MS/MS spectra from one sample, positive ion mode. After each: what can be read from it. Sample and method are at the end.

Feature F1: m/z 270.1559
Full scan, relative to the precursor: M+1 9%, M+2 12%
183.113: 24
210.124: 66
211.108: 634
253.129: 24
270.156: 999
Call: Ion C11H20N5O3+, likely [M+H]+ of C11H19N5O3; structure open. Likely class: Carboxylic acids and derivatives. Confidence 0.99. tR 375 s. Energy setting: 30.
Peak formulas, by exact mass: 210.124: C10H16N3O2+ (loss of CH4N2O) | 211.108: C10H15N2O3+ (loss of CH5N3) | 270.156: C11H20N5O3+ (precursor)

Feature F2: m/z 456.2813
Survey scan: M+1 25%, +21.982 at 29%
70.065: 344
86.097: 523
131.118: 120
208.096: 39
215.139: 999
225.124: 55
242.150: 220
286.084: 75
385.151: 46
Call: Ion C21H38N5O6+, likely [M+H]+ of C21H37N5O6; structure open. Confidence 0.98. tR 363 s. Energy setting: 30.
Peak formulas, by exact mass: 70.065: C4H8N+ | 86.097: C5H12N+ | 131.118: C6H15N2O+ | 215.139: C10H19N2O3+ | 225.124: C11H17N2O3+ | 242.150: C11H20N3O3+
Possible structures for C21H37N5O6 [M+H]+ (probability): CCC(C)C(N)C(=O)NC(CCC(N)=O)C(=O)N1CCCC1C(=O)NC(C(=O)O)C(C)C (in silico) (0.18) | something else (0.82)

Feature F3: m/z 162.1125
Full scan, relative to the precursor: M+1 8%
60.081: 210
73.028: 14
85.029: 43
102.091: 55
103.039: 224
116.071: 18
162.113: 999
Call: Ion formula C7H16NO3+; adduct and structure open. Confidence 1.00. tR 367 s. Energy setting: 30.
Peak formulas, by exact mass: 60.081: C3H10N+ | 73.028: C3H5O2+ (loss of C4H11NO) | 85.029: C4H5O2+ (loss of C3H11NO) | 102.091: C5H12NO+ (loss of C2H4O2) | 103.039: C4H7O3+ (loss of C3H9N) | 116.071: C5H10NO2+ (loss of C2H6O) | 162.113: C7H16NO3+ (precursor)

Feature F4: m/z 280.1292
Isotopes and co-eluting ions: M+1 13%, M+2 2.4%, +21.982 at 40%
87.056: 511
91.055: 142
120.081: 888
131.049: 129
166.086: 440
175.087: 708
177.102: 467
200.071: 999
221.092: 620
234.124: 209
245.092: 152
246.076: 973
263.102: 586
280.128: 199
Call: C13H17N3O4, seen as [M+H]+. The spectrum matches asparaginyl-phenylalanine, NC(=O)CC(N)C(=O)NC(Cc1ccccc1)C(=O)O (MSI level 2). tR 381 s. Energy setting: 30.
Peak formulas, by exact mass: 87.056: C3H7N2O+ | 91.055: C7H7+ benzyl/tropylium | 120.081: C8H10N+ phenylalanine immonium | 131.049: C9H7O+ | 166.086: C9H12NO2+ from *NC(Cc1ccccc1)C(=O)O | 175.087: C10H11N2O+ | 177.102: C10H13N2O+ | 200.071: C12H10NO2+ (loss of CH8N2O2) | 221.092: C11H13N2O3+ from *C(N)C(=O)NC(Cc1ccccc1)C(=O)O | 234.124: C12H16N3O2+ (loss of CH2O2) | 245.092: C13H13N2O3+ (loss of H2O + NH3) | 263.102: C13H15N2O4+ (loss of NH3) | 280.128: C13H18N3O4+ (precursor)

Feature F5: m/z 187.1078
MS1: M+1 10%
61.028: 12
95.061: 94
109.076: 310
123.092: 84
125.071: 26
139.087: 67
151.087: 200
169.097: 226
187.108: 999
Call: Ion C8H15N2O3+, likely [M+H]+ of C8H14N2O3; structure open. Likely class: Azoles. Confidence 0.92. tR 369 s. Energy setting: 30.
Peak formulas, by exact mass: 95.061: C5H7N2+ (loss of C3H8O3) | 109.076: C6H9N2+ (loss of C2H6O3) | 123.092: C7H11N2+ (loss of CH2O2 + H2O) | 125.071: C6H9N2O+ (loss of C2H6O2) | 139.087: C7H11N2O+ (loss of CH4O2) | 151.087: C8H11N2O+ (loss of 2 H2O) | 169.097: C8H13N2O2+ (loss of H2O) | 187.108: C8H15N2O3+ (precursor)

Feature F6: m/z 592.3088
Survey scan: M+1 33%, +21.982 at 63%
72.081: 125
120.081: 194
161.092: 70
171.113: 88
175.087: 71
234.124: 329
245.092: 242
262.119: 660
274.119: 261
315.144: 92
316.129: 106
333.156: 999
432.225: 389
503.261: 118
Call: Ion C27H42N7O8+, likely [M+H]+ of C27H41N7O8; structure open. Likely class: Polypeptides. Confidence 0.90. tR 364 s. Energy setting: 30.
Peak formulas, by exact mass: 72.081: C4H10N+ | 120.081: C8H10N+ | 161.092: C6H13N2O3+ | 171.113: C8H15N2O2+ | 175.087: C10H11N2O+ | 234.124: C12H16N3O2+ | 245.092: C13H13N2O3+ | 262.119: C13H16N3O3+ | 274.119: C14H16N3O3+ | 315.144: C15H23O7+ | 316.129: C16H18N3O4+ | 432.225: C21H30N5O5+ | 503.261: C24H35N6O6+ (loss of C3H7NO2)
Possible structures for C27H41N7O8 [M+H]+ (probability): CC(NC(=O)C(C)NC(=O)C(NC(=O)C(C)NC(=O)C(Cc1ccccc1)NC(=O)C(N)CC(N)=O)C(C)C)C(=O)O (in silico) (0.17) | something else (0.83)

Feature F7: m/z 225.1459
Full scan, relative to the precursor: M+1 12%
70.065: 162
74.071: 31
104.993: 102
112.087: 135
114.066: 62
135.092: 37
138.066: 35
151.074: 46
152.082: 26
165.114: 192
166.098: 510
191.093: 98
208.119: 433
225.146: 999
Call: Ion C9H17N6O+, likely [M+H]+ of C9H16N6O; structure open. Confidence 0.94. tR 376 s. Energy setting: 30.
Peak formulas, by exact mass: 70.065: C4H8N+ | 112.087: C5H10N3+ | 114.066: C4H8N3O+ | 138.066: C6H8N3O+ (loss of C3H9N3) | 152.082: C7H10N3O+ (loss of C2H7N3) | 165.114: C8H13N4+ (loss of CH4N2O) | 166.098: C8H12N3O+ (loss of CH5N3) | 208.119: C9H14N5O+ (loss of NH3) | 225.146: C9H17N6O+ (precursor)
Possible structures for C9H16N6O [M+H]+ (probability): 12,12-Dideoxydecarbamoylsaxitoxin, N=C1NC2C(CO)NC(=N)N3CCCC23N1 (0.10) | CC1NC(=N)N2CCC(O)C23NC(=N)NC13 (0.07) | CN1C(=N)NC(=O)C1=CCCCNC(=N)N (in silico) (0.05) | something else (0.78)

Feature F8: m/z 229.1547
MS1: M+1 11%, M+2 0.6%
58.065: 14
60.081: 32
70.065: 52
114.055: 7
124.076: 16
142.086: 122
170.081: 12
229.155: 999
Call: Ion formula C11H21N2O3+; adduct and structure open. Likely class: Carboxylic acids and derivatives. May be an in-source fragment. Confidence 0.99. tR 364 s. Energy setting: 30.
Peak formulas, by exact mass: 58.065: C3H8N+ | 60.081: C3H10N+ | 70.065: C4H8N+ | 114.055: C5H8NO2+ | 124.076: C7H10NO+ | 142.086: C7H12NO2+ (loss of C4H9NO) | 170.081: C8H12NO3+ (loss of C3H9N) | 229.155: C11H21N2O3+ (precursor)

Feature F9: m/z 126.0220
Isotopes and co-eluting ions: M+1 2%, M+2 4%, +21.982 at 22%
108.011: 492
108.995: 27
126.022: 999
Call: Ion formula C2H8NO3S+; adduct and structure open. Confidence 1.00. tR 376 s. Energy setting: 30.
Peak formulas, by exact mass: 108.011: C2H6NO2S+ (loss of H2O) | 108.995: C2H5O3S+ (loss of NH3) | 126.022: C2H8NO3S+ (precursor)
Possible structures for C2H7NO3S [M+H]+ (probability): Taurine, NCCS(=O)(=O)O (0.21) | something else (0.79)

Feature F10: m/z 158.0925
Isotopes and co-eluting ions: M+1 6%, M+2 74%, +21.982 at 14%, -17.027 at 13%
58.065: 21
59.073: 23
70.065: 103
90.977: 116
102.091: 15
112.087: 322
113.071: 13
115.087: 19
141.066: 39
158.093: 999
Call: Ion C6H12N3O2+, likely [M+H]+ of C6H11N3O2; structure open. Likely class: Carboxylic acids and derivatives. Confidence 0.94. tR 367 s. Energy setting: 30.
Peak formulas, by exact mass: 58.065: C3H8N+ | 70.065: C4H8N+ (loss of C2H4N2O2) | 102.091: C5H12NO+ (loss of CN2O) | 112.087: C5H10N3+ (loss of CH2O2) | 113.071: C5H9N2O+ (loss of CH3NO) | 115.087: C5H11N2O+ (loss of HNCO) | 141.066: C6H9N2O2+ (loss of NH3) | 158.093: C6H12N3O2+ (precursor)
Possible structures for C6H11N3O2 [M+H]+ (probability): 2-amino-5-(cyanoamino)pentanoic acid, N#CNCCCC(N)C(=O)O (0.30) | NC1=NCCCC(C(=O)O)N1 (0.23) | 2-amino-2-(propyliminomethylimino)acetic acid, CCCN=CN=C(N)C(=O)O (0.04) | something else (0.43)

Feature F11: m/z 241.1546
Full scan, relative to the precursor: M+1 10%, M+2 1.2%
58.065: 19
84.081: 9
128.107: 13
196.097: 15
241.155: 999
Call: Ion formula C12H21N2O3+; adduct and structure open. Confidence 1.00. tR 371 s. Energy setting: 30.
Peak formulas, by exact mass: 58.065: C3H8N+ | 84.081: C5H10N+ | 128.107: C7H14NO+ | 196.097: C10H14NO3+ (loss of C2H7N) | 241.155: C12H21N2O3+ (precursor)
Possible structures (probability): N,N-dimethyl-prolyl-proline, C[N+]1(C)CCCC1C(=O)N1CCCC1C(=O)O as [M]+ (0.30) | CN(C)CCC=CC(=O)N1CCCC1C(=O)O as [M+H]+ (in silico) (0.03) | something else (0.67)

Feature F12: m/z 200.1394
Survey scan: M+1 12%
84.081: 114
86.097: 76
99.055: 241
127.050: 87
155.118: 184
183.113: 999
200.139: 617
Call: Ion formula C9H18N3O2+; adduct and structure open. Confidence 0.99. tR 380 s. Energy setting: 30.
Peak formulas, by exact mass: 84.081: C5H10N+ | 86.097: C5H12N+ | 99.055: C4H7N2O+ | 127.050: C5H7N2O2+ (loss of C4H11N) | 155.118: C8H15N2O+ (loss of CH3NO) | 183.113: C9H15N2O2+ (loss of NH3) | 200.139: C9H18N3O2+ (precursor)

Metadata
Acquired on: Thermo Q Exactive HF hybrid Orbitrap
Run type: pooled QC
Run details: chromatography: HILIC; XBridge BEH Amide (100 x 2.1mm,2.5um); material: Feces
Study: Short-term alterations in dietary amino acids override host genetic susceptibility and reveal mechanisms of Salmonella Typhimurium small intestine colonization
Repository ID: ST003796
